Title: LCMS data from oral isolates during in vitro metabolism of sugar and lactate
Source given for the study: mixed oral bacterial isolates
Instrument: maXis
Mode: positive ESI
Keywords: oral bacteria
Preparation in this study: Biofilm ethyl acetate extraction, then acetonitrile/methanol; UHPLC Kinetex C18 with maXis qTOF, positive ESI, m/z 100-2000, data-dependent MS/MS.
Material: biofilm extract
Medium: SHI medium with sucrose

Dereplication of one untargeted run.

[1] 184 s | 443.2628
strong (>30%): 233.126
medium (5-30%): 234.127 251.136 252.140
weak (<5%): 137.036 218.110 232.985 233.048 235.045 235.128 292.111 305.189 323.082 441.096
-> Composition C22H36N4NaO4+; not identified further.

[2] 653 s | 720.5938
strong (>30%): 184.071 185.073 720.593 [C40H83NO7P+ precursor]
medium (5-30%): 129.019 [C5H5O4+] 184.141 210.976 247.923 264.783 413.288 574.697 577.556 [C38H73O3+] 578.553 [C37H72NO3+] 578.590 [C38H76NO2+] 718.571
-> Lipid: PC O-32:0 (C40H82NO7P, [M+H]+). Only the total of carbons and double bonds is known.

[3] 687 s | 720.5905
strong (>30%): 184.073 720.583 [C40H83NO7P+ precursor]
medium (5-30%): 141.162 [C10H21+] 185.070 295.297 [C20H39O+] 341.216 404.494 454.311 533.421 577.555 [C38H73O3+] 578.570 579.551 599.380 702.214
-> ether phosphatidylcholine; PC O-32:0; C40H82NO7P; [M+H]+. Sum composition; the individual chains are not resolved.

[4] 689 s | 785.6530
strong (>30%): 124.995 184.072 [C5H15NO4P+]
medium (5-30%): 177.864 188.897 265.275 271.001 295.143 339.240 341.113 399.845 525.170 736.008 782.495 785.647 [C45H90N2O6P+ precursor]
-> Fragments are those of a sphingomyelin. Mass fits SM 40:2;O2, C45H89N2O6P, as [M+H]+.

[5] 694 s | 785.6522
strong (>30%): 184.072 [C5H15NO4P+]
medium (5-30%): 107.086 [C8H11+] 132.041 147.020 209.809 331.128 433.136 450.865 592.799 621.193 648.726 770.360 782.701 785.657 [C45H90N2O6P+ precursor]
-> Lipid: SM 40:2;O2 (C45H89N2O6P, [M+H]+).
